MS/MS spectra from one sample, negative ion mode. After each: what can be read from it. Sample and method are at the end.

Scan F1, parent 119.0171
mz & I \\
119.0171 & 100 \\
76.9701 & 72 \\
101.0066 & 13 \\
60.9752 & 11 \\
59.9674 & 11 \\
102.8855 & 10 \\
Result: Best ion formula, uncertain: C4H7O2S-. Class: Sulfonyls. tR 281 s. Energy setting: 77.
Peak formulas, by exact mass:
119.0171 precursor
101.0066 C4H5OS-
76.9701 CHO2S-
60.9752 CHOS-

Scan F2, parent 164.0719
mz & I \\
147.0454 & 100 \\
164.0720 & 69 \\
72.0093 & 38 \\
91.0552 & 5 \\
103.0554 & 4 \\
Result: C9H11NO2, seen as [M-H]-; assigned to Phenylalanine, NC(Cc1ccccc1)C(=O)O. Class: Carboxylic acids and derivatives. tR 294 s. Energy setting: 77.
Peak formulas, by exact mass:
164.0720 precursor
147.0454 C9H7O2-
103.0554 C8H7-
91.0552 C7H7- (*Cc1ccccc1)
72.0093 C2H2NO2-
Chance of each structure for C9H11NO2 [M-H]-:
Phenylalanine, NC(Cc1ccccc1)C(=O)O 97%
not listed 3%

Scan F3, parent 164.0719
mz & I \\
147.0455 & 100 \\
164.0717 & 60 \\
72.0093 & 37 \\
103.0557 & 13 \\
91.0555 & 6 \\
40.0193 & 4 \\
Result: C9H11NO2, seen as [M-H]-; assigned to Phenylalanine, NC(Cc1ccccc1)C(=O)O. Class: Carboxylic acids and derivatives. tR 290 s. Energy setting: 77.
Peak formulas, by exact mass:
164.0717 precursor
147.0455 C9H7O2-
103.0557 C8H7-
91.0555 C7H7- (*Cc1ccccc1)
72.0093 C2H2NO2-
Chance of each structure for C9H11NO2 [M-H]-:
Phenylalanine, NC(Cc1ccccc1)C(=O)O 97%
not listed 3%

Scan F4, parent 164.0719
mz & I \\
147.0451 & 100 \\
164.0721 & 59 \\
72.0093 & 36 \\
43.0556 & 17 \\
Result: Likely formula C9H11NO2 ([M-H]-, ion C9H10NO2-). tR 279 s. Energy setting: 77.
Peak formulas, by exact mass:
164.0721 precursor
147.0451 C9H7O2-
72.0093 C2H2NO2-
43.0556 C3H7-
Chance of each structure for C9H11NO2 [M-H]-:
Phenylalanine, NC(Cc1ccccc1)C(=O)O 35%
not listed 65%

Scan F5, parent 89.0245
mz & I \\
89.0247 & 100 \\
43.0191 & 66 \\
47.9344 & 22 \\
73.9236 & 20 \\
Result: Ion formula C3H5O3-; adduct and structure open. tR 283 s. Energy setting: 77.
Peak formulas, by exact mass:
89.0247 precursor
43.0191 C2H3O-

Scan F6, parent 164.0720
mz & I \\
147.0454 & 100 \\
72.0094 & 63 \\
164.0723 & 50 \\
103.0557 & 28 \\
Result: C9H11NO2, seen as [M-H]-; assigned to Phenylalanine, NC(Cc1ccccc1)C(=O)O. Class: Carboxylic acids and derivatives. tR 286 s. Energy setting: 77.
Peak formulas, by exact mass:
164.0723 precursor
147.0454 C9H7O2-
103.0557 C8H7-
72.0094 C2H2NO2-
Chance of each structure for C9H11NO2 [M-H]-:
Phenylalanine, NC(Cc1ccccc1)C(=O)O 97%
not listed 3%

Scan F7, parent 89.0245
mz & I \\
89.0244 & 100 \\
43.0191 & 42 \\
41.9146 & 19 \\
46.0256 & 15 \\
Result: Ion formula C3H5O3-; adduct and structure open. tR 276 s. Energy setting: 77.
Peak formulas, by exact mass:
89.0244 precursor
43.0191 C2H3O-

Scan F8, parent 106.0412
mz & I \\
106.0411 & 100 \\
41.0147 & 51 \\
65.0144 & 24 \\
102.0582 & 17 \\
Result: Likely formula C5H5N3 ([M-H]-, ion C5H4N3-). tR 280 s. Energy setting: 77.
Peak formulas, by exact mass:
106.0411 precursor
65.0144 C3HN2-

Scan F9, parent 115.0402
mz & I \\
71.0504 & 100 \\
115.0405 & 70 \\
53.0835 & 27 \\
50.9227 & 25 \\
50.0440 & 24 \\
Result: Likely formula C5H8O3 ([M-H]-, ion C5H7O3-). tR 281 s. Energy setting: 77.
Peak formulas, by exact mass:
115.0405 precursor
71.0504 C4H7O-
Chance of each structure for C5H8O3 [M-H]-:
3-Oxopentanoic acid, CCC(=O)CC(=O)O 30%
4-hydroxypent-2-enoic acid, CC(O)C=CC(=O)O 7%
alpha-Ketoisovaleric acid, CC(C)C(=O)C(=O)O 5%
not listed 58%

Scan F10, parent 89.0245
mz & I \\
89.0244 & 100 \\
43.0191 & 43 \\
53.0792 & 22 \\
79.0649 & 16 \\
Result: Ion formula C3H5O3-; adduct and structure open. tR 287 s. Energy setting: 77.
Peak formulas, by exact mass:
89.0244 precursor
43.0191 C2H3O-

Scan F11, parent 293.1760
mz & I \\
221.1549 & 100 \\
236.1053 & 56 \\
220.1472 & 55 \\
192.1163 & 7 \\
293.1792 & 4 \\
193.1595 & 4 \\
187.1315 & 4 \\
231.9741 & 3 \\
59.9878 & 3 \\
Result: Precursor ion composition C17H25O4-; no structure assigned. tR 289 s. Energy setting: 77.
Peak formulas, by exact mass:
293.1792 precursor
236.1053 C13H16O4-•
221.1549 C14H21O2-
220.1472 C14H20O2-•
193.1595 C13H21O-

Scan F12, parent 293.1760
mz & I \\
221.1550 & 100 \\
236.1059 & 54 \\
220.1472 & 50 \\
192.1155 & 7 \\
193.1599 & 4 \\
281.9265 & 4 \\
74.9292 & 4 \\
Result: Level 4: C17H25O4-. tR 286 s. Energy setting: 77.
Peak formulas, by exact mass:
236.1059 C13H16O4-•
221.1550 C14H21O2-
220.1472 C14H20O2-•
193.1599 C13H21O-

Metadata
Organism: Escherichia coli
Mass spectrometer: Thermo Orbitrap Exploris 240
Strain: clinical isolate
Time: 2 h
Dose: 4x MIC
Material: bacterial cell pellet
Study: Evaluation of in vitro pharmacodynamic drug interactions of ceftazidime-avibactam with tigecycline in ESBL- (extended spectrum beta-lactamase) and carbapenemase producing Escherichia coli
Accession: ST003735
